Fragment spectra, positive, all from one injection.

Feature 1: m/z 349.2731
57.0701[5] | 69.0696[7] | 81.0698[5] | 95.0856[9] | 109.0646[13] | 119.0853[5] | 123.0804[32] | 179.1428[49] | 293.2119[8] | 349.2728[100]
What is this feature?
The ion is C22H37O3+. Confidence 1.00. Elutes at 8.4 min.
Assigned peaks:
- m/z 57.0701 C4H9+
- m/z 69.0696 C5H9+
- m/z 81.0698 C6H9+
- m/z 95.0856 C7H11+
- m/z 109.0646 C7H9O+
- m/z 119.0853 C9H11+
- m/z 123.0804 C8H11O+
- m/z 179.1428 C12H19O+
- m/z 293.2119 C18H29O3+
- m/z 349.2728 C22H37O3+ precursor

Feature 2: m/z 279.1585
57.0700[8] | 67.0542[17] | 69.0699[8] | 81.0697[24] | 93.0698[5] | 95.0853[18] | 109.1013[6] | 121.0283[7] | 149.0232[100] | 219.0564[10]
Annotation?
C16H22O4, [M+H]+: Dibutyl phthalate or an isomer (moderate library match). CCCCOC(=O)c1ccccc1C(=O)OCCCC. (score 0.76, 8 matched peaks). Elutes at 8.0 min.
Assigned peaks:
- m/z 57.0700 C4H9+
- m/z 67.0542 C5H7+
- m/z 69.0699 C5H9+
- m/z 81.0697 C6H9+
- m/z 95.0853 C7H11+
- m/z 109.1013 C8H13+
- m/z 121.0283 C7H5O2+
- m/z 149.0232 C8H5O3+

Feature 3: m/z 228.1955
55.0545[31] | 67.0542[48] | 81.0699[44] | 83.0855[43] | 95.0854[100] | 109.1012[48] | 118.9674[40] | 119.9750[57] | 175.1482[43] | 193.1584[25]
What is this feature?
The ion is C13H26NO2+. Confidence 0.99. Elutes at 8.7 min.
Assigned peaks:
- m/z 55.0545 C4H7+
- m/z 67.0542 C5H7+
- m/z 81.0699 C6H9+
- m/z 83.0855 C6H11+
- m/z 95.0854 C7H11+
- m/z 109.1012 C8H13+
- m/z 175.1482 C13H19+
- m/z 193.1584 C13H21O+

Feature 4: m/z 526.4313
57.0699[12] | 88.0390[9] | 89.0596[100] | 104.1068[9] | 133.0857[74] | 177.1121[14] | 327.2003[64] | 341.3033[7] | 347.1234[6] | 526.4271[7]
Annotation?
Ion C27H60NO8+, likely [M+NH4]+ of C27H56O8; structure open. Confidence 0.96. Elutes at 8.2 min.
Structure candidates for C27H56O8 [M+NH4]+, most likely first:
- 0.19 CCCCCCCCCCCCCOCCOCCOCCOCCOCCOCCOCCO
- 0.10 CCCCCCCCCCCC(C)OCCOCCOCCOCCOCCOCCOCCO (in silico)
- 0.71 something else
Assigned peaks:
- m/z 57.0699 C4H9+
- m/z 327.2003 C14H31O8+
- m/z 526.4271 C27H60NO8+ precursor

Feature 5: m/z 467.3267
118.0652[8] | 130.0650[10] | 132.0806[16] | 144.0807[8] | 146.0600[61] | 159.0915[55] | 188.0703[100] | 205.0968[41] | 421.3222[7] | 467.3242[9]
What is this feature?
Ion C29H43N2O3+, likely [M+H]+ of C29H42N2O3; structure open. Class: Carboxylic acids and derivatives. Confidence 0.98. Elutes at 8.2 min.
Assigned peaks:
- m/z 118.0652 C8H8N+
- m/z 130.0650 C9H8N+
- m/z 132.0806 C9H10N+
- m/z 144.0807 C10H10N+
- m/z 146.0600 C9H8NO+
- m/z 159.0915 C10H11N2+
- m/z 188.0703 C11H10NO2+
- m/z 205.0968 C11H13N2O2+
- m/z 421.3222 C28H41N2O+
- m/z 467.3242 C29H43N2O3+ precursor

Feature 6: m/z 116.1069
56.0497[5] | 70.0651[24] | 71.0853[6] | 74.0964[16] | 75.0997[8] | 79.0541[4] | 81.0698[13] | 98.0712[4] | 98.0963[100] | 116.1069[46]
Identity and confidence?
The ion is C6H14NO+. Confidence 1.00. Elutes at 9.0 min.
Assigned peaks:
- m/z 56.0497 C3H6N+
- m/z 70.0651 C4H8N+
- m/z 71.0853 C5H11+
- m/z 74.0964 C4H12N+
- m/z 81.0698 C6H9+
- m/z 98.0963 C6H12N+
- m/z 116.1069 C6H14NO+ precursor

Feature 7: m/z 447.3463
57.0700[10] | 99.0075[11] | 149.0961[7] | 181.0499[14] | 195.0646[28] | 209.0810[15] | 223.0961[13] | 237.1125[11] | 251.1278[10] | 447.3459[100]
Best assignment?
The ion is C28H47O4+. Confidence 0.93. Elutes at 8.5 min.
Assigned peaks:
- m/z 57.0700 C4H9+
- m/z 99.0075 C4H3O3+
- m/z 149.0961 C10H13O+
- m/z 181.0499 C9H9O4+
- m/z 195.0646 C10H11O4+
- m/z 209.0810 C11H13O4+
- m/z 223.0961 C12H15O4+
- m/z 237.1125 C13H17O4+
- m/z 251.1278 C14H19O4+
- m/z 447.3459 C28H47O4+ precursor

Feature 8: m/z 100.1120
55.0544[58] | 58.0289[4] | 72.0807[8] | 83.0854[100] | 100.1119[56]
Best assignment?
The ion is C6H14N+. Class: Organonitrogen compounds. Confidence 1.00. Elutes at 8.8 min.
Assigned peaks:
- m/z 55.0544 C4H7+
- m/z 72.0807 C4H10N+
- m/z 83.0854 C6H11+
- m/z 100.1119 C6H14N+ precursor

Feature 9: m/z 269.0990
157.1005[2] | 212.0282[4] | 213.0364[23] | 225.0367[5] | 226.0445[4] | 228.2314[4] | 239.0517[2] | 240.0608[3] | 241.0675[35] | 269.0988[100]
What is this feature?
2,4-Diethyl-thioxanthen-9-one, CCc1cc(CC)c2sc3ccccc3c(=O)c2c1; C17H16OS, [M+H]+. No standard was run. Confidence 0.94. Elutes at 8.0 min.
Structure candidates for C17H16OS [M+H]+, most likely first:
- 0.94 2,4-Diethyl-thioxanthen-9-one, CCc1cc(CC)c2sc3ccccc3c(=O)c2c1
- 0.06 something else
Assigned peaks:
- m/z 157.1005 C12H13+
- m/z 212.0282 C13H8OS+•
- m/z 213.0364 C13H9OS+
- m/z 225.0367 C14H9OS+
- m/z 226.0445 C14H10OS+•
- m/z 239.0517 C15H11OS+
- m/z 241.0675 C15H13OS+
- m/z 269.0988 C17H17OS+ precursor

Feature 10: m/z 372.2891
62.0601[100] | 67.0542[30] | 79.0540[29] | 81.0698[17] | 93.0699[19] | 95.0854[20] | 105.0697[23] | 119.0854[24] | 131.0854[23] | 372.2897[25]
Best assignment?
[M+H]+ of NAE 22:6, C24H37NO2 (rule-based lipid annotation). Elutes at 8.4 min.
Assigned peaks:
- m/z 62.0601 C2H8NO+
- m/z 67.0542 C5H7+
- m/z 79.0540 C6H7+
- m/z 81.0698 C6H9+
- m/z 93.0699 C7H9+
- m/z 95.0854 C7H11+
- m/z 105.0697 C8H9+
- m/z 119.0854 C9H11+
- m/z 131.0854 C10H11+
- m/z 372.2897 C24H38NO2+ precursor

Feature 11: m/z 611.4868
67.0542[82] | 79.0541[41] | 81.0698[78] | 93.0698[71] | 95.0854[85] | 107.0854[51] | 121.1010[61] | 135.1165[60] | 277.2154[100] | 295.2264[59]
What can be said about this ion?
Best ion formula, uncertain: C36H67O7+. Confidence 0.77. Elutes at 8.1 min.
Structure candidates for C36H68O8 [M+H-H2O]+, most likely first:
- 0.07 CCCCCC=CCC(O)C(O)CCCCCCCC(=O)OC(CCCCCCCC(=O)O)C(O)CCCCCCCCO (in silico)
- 0.06 CCCCCC=CCC(O)C(O)CCCCCCCC(=O)OC(CCCCCCCC(=O)O)C(O)CC(O)CCCCCC (in silico)
- 0.87 something else
Assigned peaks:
- m/z 67.0542 C5H7+
- m/z 79.0541 C6H7+
- m/z 81.0698 C6H9+
- m/z 93.0698 C7H9+
- m/z 95.0854 C7H11+
- m/z 107.0854 C8H11+
- m/z 121.1010 C9H13+
- m/z 135.1165 C10H15+
- m/z 277.2154 C18H29O2+
- m/z 295.2264 C18H31O3+

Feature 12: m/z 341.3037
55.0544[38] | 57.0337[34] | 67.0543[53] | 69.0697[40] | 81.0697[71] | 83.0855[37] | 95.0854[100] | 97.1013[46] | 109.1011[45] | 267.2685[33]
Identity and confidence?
The ion is C21H41O3+. Confidence 1.00. Elutes at 7.9 min.
Structure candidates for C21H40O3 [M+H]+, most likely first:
- 0.14 (2-heptadec-8-enyl-1,3-dioxolan-4-yl)methanol, CCCCCCCCC=CCCCCCCCC1OCC(CO)O1
- 0.86 something else
Assigned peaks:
- m/z 55.0544 C4H7+
- m/z 57.0337 C3H5O+
- m/z 67.0543 C5H7+
- m/z 69.0697 C5H9+
- m/z 81.0697 C6H9+
- m/z 83.0855 C6H11+
- m/z 95.0854 C7H11+
- m/z 97.1013 C7H13+
- m/z 109.1011 C8H13+
- m/z 267.2685 C18H35O+

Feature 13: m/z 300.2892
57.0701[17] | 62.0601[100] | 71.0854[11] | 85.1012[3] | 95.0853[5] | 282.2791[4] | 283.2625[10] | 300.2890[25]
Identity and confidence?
Neutral formula C18H37NO2 ([M+H]+); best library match Palmitoylethanolamide, SMILES CCCCCCCCCCCCCCCC(=O)NCCO. Lipid shorthand: NAE 16:0. Branching and double-bond position are not determined by this spectrum. Elutes at 8.1 min.
Assigned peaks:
- m/z 57.0701 C4H9+
- m/z 62.0601 C2H8NO+
- m/z 71.0854 C5H11+
- m/z 85.1012 C6H13+
- m/z 95.0853 C7H11+
- m/z 282.2791 C18H36NO+
- m/z 283.2625 C18H35O2+
- m/z 300.2890 C18H38NO2+ precursor

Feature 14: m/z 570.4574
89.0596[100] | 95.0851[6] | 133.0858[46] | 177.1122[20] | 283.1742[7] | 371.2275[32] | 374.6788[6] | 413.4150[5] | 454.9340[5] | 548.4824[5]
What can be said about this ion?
Ion C29H64NO9+, likely [M+NH4]+ of C29H60O9; structure open. Confidence 0.93. Elutes at 8.2 min.
Structure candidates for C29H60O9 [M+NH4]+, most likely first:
- 0.26 CCCCCCCCCCCC(C)OCCOCCOCCOCCOCCOCCOCCOCCO
- 0.14 CCCCCCCCCCCCCOCCOCCOCCOCCOCCOCCOCCOCCO
- 0.04 CCCCCCCCCCC(CC)OCCOCCOCCOCCOCCOCCOCCOCCO (in silico)
- 0.03 CCCCCCC(CCCCCC)OCCOCCOCCOCCOCCOCCOCCOCCO (in silico)
- 0.53 something else
Assigned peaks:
- m/z 89.0596 C4H9O2+
- m/z 95.0851 C7H11+
- m/z 133.0858 C6H13O3+
- m/z 177.1122 C8H17O4+
- m/z 283.1742 C12H27O7+
- m/z 371.2275 C16H35O9+

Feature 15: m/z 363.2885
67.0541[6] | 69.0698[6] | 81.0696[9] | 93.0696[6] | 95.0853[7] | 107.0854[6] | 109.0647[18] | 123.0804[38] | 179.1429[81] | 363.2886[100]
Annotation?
The ion is C23H39O3+. Confidence 0.96. Elutes at 8.4 min.
Assigned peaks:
- m/z 67.0541 C5H7+
- m/z 69.0698 C5H9+
- m/z 81.0696 C6H9+
- m/z 93.0696 C7H9+
- m/z 95.0853 C7H11+
- m/z 107.0854 C8H11+
- m/z 109.0647 C7H9O+
- m/z 123.0804 C8H11O+
- m/z 179.1429 C12H19O+
- m/z 363.2886 C23H39O3+ precursor

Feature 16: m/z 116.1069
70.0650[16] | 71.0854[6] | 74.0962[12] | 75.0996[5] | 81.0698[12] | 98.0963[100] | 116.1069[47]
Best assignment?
The ion is C6H14NO+. Confidence 1.00. Elutes at 9.4 min.
Assigned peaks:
- m/z 70.0650 C4H8N+
- m/z 71.0854 C5H11+
- m/z 74.0962 C4H12N+
- m/z 81.0698 C6H9+
- m/z 98.0963 C6H12N+
- m/z 116.1069 C6H14NO+ precursor

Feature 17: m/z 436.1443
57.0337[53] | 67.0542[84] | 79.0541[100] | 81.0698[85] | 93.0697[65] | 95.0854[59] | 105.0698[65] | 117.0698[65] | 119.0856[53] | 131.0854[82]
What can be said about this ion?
Formula only (level 4): ion C17H26NO12+; adduct uncertain. Elutes at 8.0 min.
Assigned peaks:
- m/z 57.0337 C3H5O+
- m/z 67.0542 C5H7+
- m/z 79.0541 C6H7+
- m/z 81.0698 C6H9+
- m/z 93.0697 C7H9+
- m/z 95.0854 C7H11+
- m/z 105.0698 C8H9+
- m/z 117.0698 C9H9+
- m/z 119.0856 C9H11+
- m/z 131.0854 C10H11+

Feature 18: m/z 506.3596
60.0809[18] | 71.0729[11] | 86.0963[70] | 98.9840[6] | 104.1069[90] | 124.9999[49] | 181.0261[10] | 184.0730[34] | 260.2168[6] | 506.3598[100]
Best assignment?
Ion C26H53NO6P+, likely [M+H]+ of C26H52NO6P; structure open. Confidence 0.94. Elutes at 8.4 min.
Assigned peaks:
- m/z 60.0809 C3H10N+
- m/z 86.0963 C5H12N+
- m/z 98.9840 H4O4P+
- m/z 104.1069 C5H14NO+
- m/z 124.9999 C2H6O4P+
- m/z 181.0261 C5H10O5P+
- m/z 184.0730 C5H15NO4P+
- m/z 506.3598 C26H53NO6P+ precursor

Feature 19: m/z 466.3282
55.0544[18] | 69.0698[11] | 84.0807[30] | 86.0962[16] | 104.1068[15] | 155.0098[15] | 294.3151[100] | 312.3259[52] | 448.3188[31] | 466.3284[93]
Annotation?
Ion C23H49NO6P+, likely [M+H]+ of C23H48NO6P; structure open. Confidence 0.95. Elutes at 8.1 min.
Assigned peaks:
- m/z 55.0544 C4H7+
- m/z 69.0698 C5H9+
- m/z 84.0807 C5H10N+
- m/z 86.0962 C5H12N+
- m/z 104.1068 C5H14NO+
- m/z 155.0098 C3H8O5P+
- m/z 294.3151 C20H40N+
- m/z 312.3259 C20H42NO+
- m/z 448.3188 C23H47NO5P+
- m/z 466.3284 C23H49NO6P+ precursor

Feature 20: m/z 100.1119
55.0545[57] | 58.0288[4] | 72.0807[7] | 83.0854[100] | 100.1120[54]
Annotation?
The ion is C6H14N+. Confidence 1.00. Elutes at 9.2 min.
Assigned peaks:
- m/z 55.0545 C4H7+
- m/z 72.0807 C4H10N+
- m/z 83.0854 C6H11+
- m/z 100.1120 C6H14N+ precursor

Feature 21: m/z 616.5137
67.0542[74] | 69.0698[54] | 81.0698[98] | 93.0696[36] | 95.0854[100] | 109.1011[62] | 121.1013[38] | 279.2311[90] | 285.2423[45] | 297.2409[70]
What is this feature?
The ion is C35H70NO7+. Class: Fatty Acyls. Confidence 1.00. Elutes at 8.3 min.
Assigned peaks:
- m/z 67.0542 C5H7+
- m/z 69.0698 C5H9+
- m/z 81.0698 C6H9+
- m/z 93.0696 C7H9+
- m/z 95.0854 C7H11+
- m/z 109.1011 C8H13+
- m/z 121.1013 C9H13+
- m/z 279.2311 C18H31O2+
- m/z 285.2423 C17H33O3+
- m/z 297.2409 C18H33O3+

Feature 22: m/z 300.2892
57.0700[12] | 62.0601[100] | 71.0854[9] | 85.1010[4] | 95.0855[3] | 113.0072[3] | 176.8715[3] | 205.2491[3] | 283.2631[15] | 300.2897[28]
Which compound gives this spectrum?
[M+H]+, C18H37NO2, CCCCCCCCCCCCCCCC(=O)NCCO, Palmitoylethanolamide [level 2] The spectrum does not place double bonds or branches. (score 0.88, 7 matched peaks). Elutes at 8.8 min.
Assigned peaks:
- m/z 57.0700 C4H9+
- m/z 62.0601 C2H8NO+
- m/z 71.0854 C5H11+
- m/z 85.1010 C6H13+
- m/z 95.0855 C7H11+
- m/z 283.2631 C18H35O2+
- m/z 300.2897 C18H38NO2+ precursor

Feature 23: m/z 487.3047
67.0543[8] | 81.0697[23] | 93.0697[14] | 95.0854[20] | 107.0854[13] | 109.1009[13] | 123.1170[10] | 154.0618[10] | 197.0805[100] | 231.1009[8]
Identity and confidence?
The ion is C29H43O6+. Confidence 1.00. Elutes at 8.2 min.
Assigned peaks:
- m/z 67.0543 C5H7+
- m/z 81.0697 C6H9+
- m/z 93.0697 C7H9+
- m/z 95.0854 C7H11+
- m/z 107.0854 C8H11+
- m/z 109.1009 C8H13+
- m/z 123.1170 C9H15+
- m/z 154.0618 C8H10O3+•
- m/z 197.0805 C10H13O4+
- m/z 231.1009 C14H15O3+

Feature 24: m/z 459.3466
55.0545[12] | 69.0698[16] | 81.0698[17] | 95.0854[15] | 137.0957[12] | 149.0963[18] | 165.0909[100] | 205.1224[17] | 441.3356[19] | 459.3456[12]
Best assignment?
The ion is C29H47O4+. Confidence 1.00. Elutes at 8.3 min.
Assigned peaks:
- m/z 55.0545 C4H7+
- m/z 69.0698 C5H9+
- m/z 81.0698 C6H9+
- m/z 95.0854 C7H11+
- m/z 137.0957 C9H13O+
- m/z 149.0963 C10H13O+
- m/z 165.0909 C10H13O2+
- m/z 205.1224 C13H17O2+
- m/z 441.3356 C29H45O3+
- m/z 459.3456 C29H47O4+ precursor

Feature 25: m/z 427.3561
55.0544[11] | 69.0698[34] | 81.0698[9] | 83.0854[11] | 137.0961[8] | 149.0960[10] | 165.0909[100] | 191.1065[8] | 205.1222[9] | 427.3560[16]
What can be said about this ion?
The ion is C29H47O2+. Class: Prenol lipids. Confidence 0.99. Elutes at 8.5 min.
Assigned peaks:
- m/z 55.0544 C4H7+
- m/z 69.0698 C5H9+
- m/z 81.0698 C6H9+
- m/z 83.0854 C6H11+
- m/z 137.0961 C9H13O+
- m/z 149.0960 C10H13O+
- m/z 165.0909 C10H13O2+
- m/z 191.1065 C12H15O2+
- m/z 205.1222 C13H17O2+
- m/z 427.3560 C29H47O2+ precursor

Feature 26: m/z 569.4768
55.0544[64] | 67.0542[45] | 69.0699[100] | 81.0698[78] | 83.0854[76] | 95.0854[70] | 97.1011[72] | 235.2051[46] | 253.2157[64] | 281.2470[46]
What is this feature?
Best ion formula, uncertain: C34H65O6+. Confidence 0.85. Elutes at 8.4 min.
Assigned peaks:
- m/z 55.0544 C4H7+
- m/z 67.0542 C5H7+
- m/z 69.0699 C5H9+
- m/z 81.0698 C6H9+
- m/z 83.0854 C6H11+
- m/z 95.0854 C7H11+
- m/z 97.1011 C7H13+
- m/z 235.2051 C16H27O+
- m/z 253.2157 C16H29O2+
- m/z 281.2470 C18H33O2+

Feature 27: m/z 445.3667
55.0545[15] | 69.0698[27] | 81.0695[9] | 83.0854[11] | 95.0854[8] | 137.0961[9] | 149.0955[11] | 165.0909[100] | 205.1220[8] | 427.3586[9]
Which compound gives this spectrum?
The ion is C29H49O3+. Class: Prenol lipids. Confidence 1.00. Elutes at 8.6 min.
Assigned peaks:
- m/z 55.0545 C4H7+
- m/z 69.0698 C5H9+
- m/z 81.0695 C6H9+
- m/z 83.0854 C6H11+
- m/z 95.0854 C7H11+
- m/z 137.0961 C9H13O+
- m/z 149.0955 C10H13O+
- m/z 165.0909 C10H13O2+
- m/z 205.1220 C13H17O2+

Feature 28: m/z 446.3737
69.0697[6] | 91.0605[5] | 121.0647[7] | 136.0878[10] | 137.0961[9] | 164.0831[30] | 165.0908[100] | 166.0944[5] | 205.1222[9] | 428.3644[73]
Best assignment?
Ion C27H48N3O2+; neutral C27H47N3O2, RDBE 6; structure open. Elutes at 9.1 min.
Assigned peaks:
- m/z 69.0697 C5H9+
- m/z 121.0647 C8H9O+
- m/z 136.0878 C9H12O+•
- m/z 137.0961 C9H13O+
- m/z 164.0831 C10H12O2+•
- m/z 165.0908 C10H13O2+
- m/z 205.1222 C13H17O2+
- m/z 428.3644 C27H46N3O+

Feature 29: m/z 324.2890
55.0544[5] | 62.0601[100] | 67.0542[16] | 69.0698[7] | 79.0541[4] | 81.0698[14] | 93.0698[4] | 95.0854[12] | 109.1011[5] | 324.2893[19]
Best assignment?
Lipid NAE 18:2 (C20H37NO2, [M+H]+); chains and positions are not fixed. Confidence 0.99. Elutes at 8.5 min.
Assigned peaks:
- m/z 55.0544 C4H7+
- m/z 62.0601 C2H8NO+
- m/z 67.0542 C5H7+
- m/z 69.0698 C5H9+
- m/z 79.0541 C6H7+
- m/z 81.0698 C6H9+
- m/z 93.0698 C7H9+
- m/z 95.0854 C7H11+
- m/z 109.1011 C8H13+
- m/z 324.2893 C20H38NO2+ precursor

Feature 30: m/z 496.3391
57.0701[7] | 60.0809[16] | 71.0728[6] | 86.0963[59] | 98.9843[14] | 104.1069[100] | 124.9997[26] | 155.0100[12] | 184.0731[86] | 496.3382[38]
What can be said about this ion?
LPC 16:0, C24H50NO7P, [M+H]+; lysophosphatidylcholine by its class-specific fragments. Branching and the place of the chain on the backbone are not determined. Elutes at 8.2 min.
Assigned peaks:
- m/z 57.0701 C4H9+
- m/z 60.0809 C3H10N+
- m/z 86.0963 C5H12N+
- m/z 98.9843 H4O4P+
- m/z 104.1069 C5H14NO+
- m/z 124.9997 C2H6O4P+
- m/z 155.0100 C3H8O5P+
- m/z 184.0731 C5H15NO4P+
- m/z 496.3382 C24H51NO7P+ precursor

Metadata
Organism: Mus musculus
MS platform: Q Exactive
Extract: 70% methanol
Material: feces
Genotype: heterozygous Baat knockout
Project: BAAT knockout mouse metabolome
